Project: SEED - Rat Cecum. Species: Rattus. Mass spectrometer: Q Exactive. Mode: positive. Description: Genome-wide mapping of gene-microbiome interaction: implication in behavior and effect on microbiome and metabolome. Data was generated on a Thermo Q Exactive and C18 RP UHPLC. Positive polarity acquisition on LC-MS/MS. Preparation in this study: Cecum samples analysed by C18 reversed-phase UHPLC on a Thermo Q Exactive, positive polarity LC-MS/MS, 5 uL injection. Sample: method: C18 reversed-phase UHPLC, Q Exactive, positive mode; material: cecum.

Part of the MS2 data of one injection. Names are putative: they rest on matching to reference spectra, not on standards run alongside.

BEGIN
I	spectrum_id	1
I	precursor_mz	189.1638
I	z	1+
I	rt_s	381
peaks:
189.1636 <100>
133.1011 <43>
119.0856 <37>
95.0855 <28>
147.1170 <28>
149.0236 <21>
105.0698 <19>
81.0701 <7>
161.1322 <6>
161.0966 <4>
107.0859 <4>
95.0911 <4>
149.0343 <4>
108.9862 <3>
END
Composition C14H21+; not identified further.
Assigned peaks: 189.1636 C14H21+ (precursor); 161.1322 C12H17+ loss of C2H4; 147.1170 C11H15+ loss of C3H6; 133.1011 C10H13+ loss of C4H8; 119.0856 C9H11+ loss of C5H10; 107.0859 C8H11+ loss of C6H10; 105.0698 C8H9+ loss of C6H12; 95.0855 C7H11+ loss of C7H10; 81.0701 C6H9+

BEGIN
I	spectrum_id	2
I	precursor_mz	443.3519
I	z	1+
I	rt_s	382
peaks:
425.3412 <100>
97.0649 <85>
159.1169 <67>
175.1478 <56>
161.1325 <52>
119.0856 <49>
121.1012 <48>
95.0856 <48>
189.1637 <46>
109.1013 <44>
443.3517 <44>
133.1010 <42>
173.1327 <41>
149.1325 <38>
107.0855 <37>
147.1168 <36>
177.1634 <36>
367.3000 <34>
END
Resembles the [M+H]+ spectrum of 22-Hydoxy-2-hopen-1-one (CC(C)(O)C1CCC2(C)C1CCC1(C)C2CCC2C3(C)C(=O)C=CC(C)(C)C3CCC21C, m/z 441.3727); the precursor differs by +O -CH2. Formula C29H46O3, [M+H]+. The scaffold is a hypothesis.
Assigned peaks: 443.3517 C29H47O3+ (precursor); 425.3412 C29H45O2+ loss of H2O; 367.3000 C26H39O+ loss of C3H8O2; 189.1637 C14H21+; 177.1634 C13H21+; 175.1478 C13H19+; 173.1327 C13H17+; 161.1325 C12H17+; 159.1169 C12H15+; 149.1325 C11H17+; 147.1168 C11H15+; 133.1010 C10H13+; 121.1012 C9H13+; 119.0856 C9H11+; 109.1013 C8H13+; 107.0855 C8H11+; 97.0649 C6H9O+; 95.0856 C7H11+

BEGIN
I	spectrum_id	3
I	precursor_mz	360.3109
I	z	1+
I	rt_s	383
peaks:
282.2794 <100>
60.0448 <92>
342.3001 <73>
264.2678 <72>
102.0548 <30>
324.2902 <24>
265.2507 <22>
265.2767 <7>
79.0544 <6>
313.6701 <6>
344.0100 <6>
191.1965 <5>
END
[M+H]+ of C20H41NO4. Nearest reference: Cer 20:0;O3; the fit is partial. Only the total of carbons and double bonds is known.
Assigned peaks: 342.3001 C20H40NO3+ loss of H2O; 324.2902 C20H38NO2+ loss of 2 H2O; 282.2794 C18H36NO+ loss of C2H6O3; 264.2678 C18H34N+ loss of C2H8O4; 102.0548 C4H8NO2+; 79.0544 C6H7+; 60.0448 C2H6NO+

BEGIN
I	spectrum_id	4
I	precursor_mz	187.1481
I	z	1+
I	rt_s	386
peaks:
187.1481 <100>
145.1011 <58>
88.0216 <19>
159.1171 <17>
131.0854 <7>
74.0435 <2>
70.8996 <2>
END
Composition C14H19+; not identified further.
Assigned peaks: 187.1481 C14H19+ (precursor); 159.1171 C12H15+ loss of C2H4; 145.1011 C11H13+ loss of C3H6; 131.0854 C10H11+ loss of C4H8

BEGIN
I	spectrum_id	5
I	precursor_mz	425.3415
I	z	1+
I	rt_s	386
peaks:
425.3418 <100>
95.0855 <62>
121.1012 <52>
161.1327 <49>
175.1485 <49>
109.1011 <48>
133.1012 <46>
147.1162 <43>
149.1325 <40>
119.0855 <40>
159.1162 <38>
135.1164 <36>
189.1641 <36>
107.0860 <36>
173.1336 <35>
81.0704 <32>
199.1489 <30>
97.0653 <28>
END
Composition C29H45O2+; not identified further. May be an in-source fragment of 2.
Assigned peaks: 425.3418 C29H45O2+ (precursor); 199.1489 C15H19+; 189.1641 C14H21+; 175.1485 C13H19+; 161.1327 C12H17+; 159.1162 C12H15+; 149.1325 C11H17+; 147.1162 C11H15+; 135.1164 C10H15+; 133.1012 C10H13+; 121.1012 C9H13+; 119.0855 C9H11+; 109.1011 C8H13+; 107.0860 C8H11+; 97.0653 C6H9O+; 95.0855 C7H11+; 81.0704 C6H9+

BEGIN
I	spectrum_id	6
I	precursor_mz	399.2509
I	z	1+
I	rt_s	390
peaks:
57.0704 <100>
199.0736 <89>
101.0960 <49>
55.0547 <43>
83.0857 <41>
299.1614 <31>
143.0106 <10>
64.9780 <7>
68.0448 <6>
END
[M+H]+ of C18H39O7P: Tri(butoxyethyl)phosphate, CCCCOCCOP(=O)(OCCOCCCC)OCCOCCCC.
Assigned peaks: 299.1614 C12H28O6P+ (piece *OP(=O)(OCCOCCCC)OCCOCCCC); 199.0736 C6H16O5P+; 143.0106 C2H8O5P+; 101.0960 C6H13O+ (piece *CCOCCCC); 83.0857 C6H11+; 57.0704 C4H9+ (piece *CCCC); 55.0547 C4H7+
Chance of each structure for C18H39O7P [M+H]+: Tri(butoxyethyl)phosphate, CCCCOCCOP(=O)(OCCOCCCC)OCCOCCCC: 96%; something else: 4%

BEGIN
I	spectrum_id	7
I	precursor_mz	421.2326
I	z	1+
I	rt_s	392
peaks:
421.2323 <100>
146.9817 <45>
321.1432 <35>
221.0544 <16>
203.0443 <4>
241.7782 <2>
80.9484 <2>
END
Ion C18H39NaO7P+, likely [M+Na]+ of C18H39O7P; structure open.
Assigned peaks: 421.2323 C18H39NaO7P+ (precursor); 321.1432 C12H27NaO6P+; 221.0544 C6H15NaO5P+; 203.0443 C6H13NaO4P+; 146.9817 C2H5NaO4P+
Chance of each structure for C18H39O7P [M+Na]+: Tri(butoxyethyl)phosphate, CCCCOCCOP(=O)(OCCOCCCC)OCCOCCCC: 17%; something else: 83%

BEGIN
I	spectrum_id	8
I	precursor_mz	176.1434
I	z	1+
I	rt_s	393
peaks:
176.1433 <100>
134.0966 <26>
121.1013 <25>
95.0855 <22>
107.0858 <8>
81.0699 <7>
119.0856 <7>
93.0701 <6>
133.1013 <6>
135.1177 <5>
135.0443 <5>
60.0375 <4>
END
Composition C12H18N+; not identified further.
Assigned peaks: 176.1433 C12H18N+ (precursor); 135.1177 C10H15+ loss of C2H3N; 134.0966 C9H12N+ loss of C3H6; 133.1013 C10H13+ loss of C2H5N; 121.1013 C9H13+ loss of C3H5N; 119.0856 C9H11+ loss of C3H7N; 107.0858 C8H11+ loss of C4H7N; 95.0855 C7H11+ loss of C5H7N; 93.0701 C7H9+ loss of C5H9N; 81.0699 C6H9+ loss of C6H9N

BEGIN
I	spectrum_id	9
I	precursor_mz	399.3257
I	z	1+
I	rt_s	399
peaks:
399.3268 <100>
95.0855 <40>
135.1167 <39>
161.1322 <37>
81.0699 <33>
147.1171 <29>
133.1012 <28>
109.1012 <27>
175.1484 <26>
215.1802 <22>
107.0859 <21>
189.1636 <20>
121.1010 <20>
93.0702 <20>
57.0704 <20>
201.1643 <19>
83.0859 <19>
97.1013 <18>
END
Composition C27H43O2+; not identified further.
Assigned peaks: 399.3268 C27H43O2+ (precursor); 215.1802 C16H23+; 201.1643 C15H21+; 189.1636 C14H21+; 175.1484 C13H19+; 161.1322 C12H17+; 147.1171 C11H15+; 135.1167 C10H15+; 133.1012 C10H13+; 121.1010 C9H13+; 109.1012 C8H13+; 107.0859 C8H11+; 97.1013 C7H13+; 95.0855 C7H11+; 93.0702 C7H9+; 83.0859 C6H11+; 81.0699 C6H9+; 57.0704 C4H9+

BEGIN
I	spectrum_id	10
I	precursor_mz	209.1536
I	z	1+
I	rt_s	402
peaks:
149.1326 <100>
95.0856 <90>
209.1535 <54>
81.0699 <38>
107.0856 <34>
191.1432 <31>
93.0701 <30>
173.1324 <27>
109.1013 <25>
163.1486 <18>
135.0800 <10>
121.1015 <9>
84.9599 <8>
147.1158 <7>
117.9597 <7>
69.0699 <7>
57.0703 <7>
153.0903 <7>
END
Composition C13H21O2+; not identified further.
Assigned peaks: 209.1535 C13H21O2+ (precursor); 191.1432 C13H19O+ loss of H2O; 173.1324 C13H17+ loss of 2 H2O; 163.1486 C12H19+ loss of CH2O2; 153.0903 C9H13O2+ loss of C4H8; 149.1326 C11H17+ loss of C2H4O2; 135.0800 C9H11O+ loss of C4H10O; 121.1015 C9H13+ loss of C4H8O2; 109.1013 C8H13+; 107.0856 C8H11+; 95.0856 C7H11+; 93.0701 C7H9+; 81.0699 C6H9+; 69.0699 C5H9+; 57.0703 C4H9+

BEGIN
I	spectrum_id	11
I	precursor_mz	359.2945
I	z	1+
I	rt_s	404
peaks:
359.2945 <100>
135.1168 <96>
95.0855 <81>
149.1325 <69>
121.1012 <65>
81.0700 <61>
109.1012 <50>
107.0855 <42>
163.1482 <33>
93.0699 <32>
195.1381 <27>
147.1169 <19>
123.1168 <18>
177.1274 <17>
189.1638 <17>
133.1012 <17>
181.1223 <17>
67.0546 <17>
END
Neutral formula C24H40O3 ([M+H-H2O]+); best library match Lithocholic acid, SMILES CC(CCC(=O)O)C1CCC2C3CCC4CC(O)CCC4(C)C3CCC12C.
Assigned peaks: 359.2945 C24H39O2+ (precursor); 195.1381 C12H19O2+; 189.1638 C14H21+; 181.1223 C11H17O2+; 177.1274 C12H17O+; 163.1482 C12H19+; 149.1325 C11H17+; 147.1169 C11H15+; 135.1168 C10H15+; 133.1012 C10H13+; 123.1168 C9H15+; 121.1012 C9H13+; 109.1012 C8H13+; 107.0855 C8H11+; 95.0855 C7H11+; 93.0699 C7H9+; 81.0700 C6H9+; 67.0546 C5H7+

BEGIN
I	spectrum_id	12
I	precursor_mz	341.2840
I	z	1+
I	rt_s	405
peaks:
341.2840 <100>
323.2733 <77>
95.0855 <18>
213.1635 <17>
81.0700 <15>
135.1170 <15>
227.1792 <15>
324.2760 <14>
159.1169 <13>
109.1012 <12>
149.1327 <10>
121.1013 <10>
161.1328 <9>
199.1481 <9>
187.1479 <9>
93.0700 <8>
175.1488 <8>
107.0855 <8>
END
Composition C24H37O+; not identified further. Class: Steroids and steroid derivatives.
Assigned peaks: 341.2840 C24H37O+ (precursor); 323.2733 C24H35+ loss of H2O; 227.1792 C17H23+; 213.1635 C16H21+; 199.1481 C15H19+; 187.1479 C14H19+; 175.1488 C13H19+; 161.1328 C12H17+; 159.1169 C12H15+; 149.1327 C11H17+; 135.1170 C10H15+; 121.1013 C9H13+; 109.1012 C8H13+; 107.0855 C8H11+; 95.0855 C7H11+; 93.0700 C7H9+; 81.0700 C6H9+
Chance of each structure: CC(CCC=O)C1CCC2C3CCC4CC(O)CCC4(C)C3=CCC12C as [M+H-H2O]+: 4%; CC(=O)CCCC1CCC2C3CC=C4CC(O)CCC4(C)C3CCC12C as [M+H-H2O]+: 3%; Lithocholic acid, CC(CCC(=O)O)C1CCC2C3CCC4CC(O)CCC4(C)C3CCC12C as [M+H-2H2O]+: 3%; something else: 90%

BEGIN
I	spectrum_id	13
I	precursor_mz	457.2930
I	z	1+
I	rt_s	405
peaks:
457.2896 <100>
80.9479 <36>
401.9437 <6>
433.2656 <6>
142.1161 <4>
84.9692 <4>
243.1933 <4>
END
No confident match or formula.

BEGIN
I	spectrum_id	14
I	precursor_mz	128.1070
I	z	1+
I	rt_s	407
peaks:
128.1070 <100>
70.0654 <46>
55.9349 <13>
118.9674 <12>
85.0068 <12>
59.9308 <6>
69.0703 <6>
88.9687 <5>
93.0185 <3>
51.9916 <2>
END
Composition C7H14NO+; not identified further.
Assigned peaks: 128.1070 C7H14NO+ (precursor); 70.0654 C4H8N+ loss of C3H6O; 69.0703 C5H9+ loss of C2H5NO

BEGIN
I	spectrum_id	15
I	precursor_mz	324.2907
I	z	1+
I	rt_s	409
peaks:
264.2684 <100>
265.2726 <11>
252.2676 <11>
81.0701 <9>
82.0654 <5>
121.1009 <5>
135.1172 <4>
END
Composition C20H38NO2+; not identified further. Class: Sphingolipids.
Assigned peaks: 264.2684 C18H34N+ loss of C2H4O2; 135.1172 C10H15+; 121.1009 C9H13+; 82.0654 C5H8N+; 81.0701 C6H9+

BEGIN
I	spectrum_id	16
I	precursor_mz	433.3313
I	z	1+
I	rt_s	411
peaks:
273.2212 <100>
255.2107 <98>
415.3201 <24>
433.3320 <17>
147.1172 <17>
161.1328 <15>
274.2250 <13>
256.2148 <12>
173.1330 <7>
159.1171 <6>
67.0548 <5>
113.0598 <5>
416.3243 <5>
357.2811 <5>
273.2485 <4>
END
Composition C27H45O4+; not identified further.
Assigned peaks: 433.3320 C27H45O4+ (precursor); 415.3201 C27H43O3+ loss of H2O; 273.2212 C19H29O+; 255.2107 C19H27+; 173.1330 C13H17+; 161.1328 C12H17+; 159.1171 C12H15+; 147.1172 C11H15+; 113.0598 C6H9O2+; 67.0548 C5H7+

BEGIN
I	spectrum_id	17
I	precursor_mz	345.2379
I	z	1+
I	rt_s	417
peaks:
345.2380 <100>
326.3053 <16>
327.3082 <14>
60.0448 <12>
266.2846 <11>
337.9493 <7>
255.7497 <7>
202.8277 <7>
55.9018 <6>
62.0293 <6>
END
No confident match or formula.

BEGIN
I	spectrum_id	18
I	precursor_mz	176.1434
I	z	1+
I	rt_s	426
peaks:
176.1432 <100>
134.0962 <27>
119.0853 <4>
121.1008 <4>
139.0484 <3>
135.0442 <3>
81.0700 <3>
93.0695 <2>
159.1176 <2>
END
Composition C12H18N+; not identified further.
Assigned peaks: 176.1432 C12H18N+ (precursor); 159.1176 C12H15+ loss of NH3; 134.0962 C9H12N+ loss of C3H6; 121.1008 C9H13+ loss of C3H5N; 119.0853 C9H11+ loss of C3H7N; 93.0695 C7H9+ loss of C5H9N; 81.0700 C6H9+ loss of C6H9N

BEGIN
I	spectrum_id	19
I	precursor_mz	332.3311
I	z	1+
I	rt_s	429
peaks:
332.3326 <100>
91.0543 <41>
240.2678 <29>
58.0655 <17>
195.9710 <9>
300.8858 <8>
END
Composition C23H42N+; not identified further.
Assigned peaks: 332.3326 C23H42N+ (precursor); 240.2678 C16H34N+ loss of C7H8; 91.0543 C7H7+; 58.0655 C3H8N+

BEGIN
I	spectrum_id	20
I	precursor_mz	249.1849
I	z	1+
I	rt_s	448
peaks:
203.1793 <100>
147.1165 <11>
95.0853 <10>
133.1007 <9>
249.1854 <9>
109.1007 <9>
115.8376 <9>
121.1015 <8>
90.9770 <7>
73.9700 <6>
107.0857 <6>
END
Composition C16H25O2+; not identified further.
Assigned peaks: 249.1854 C16H25O2+ (precursor); 203.1793 C15H23+ loss of CH2O2; 147.1165 C11H15+; 133.1007 C10H13+; 121.1015 C9H13+; 109.1007 C8H13+; 107.0857 C8H11+; 95.0853 C7H11+
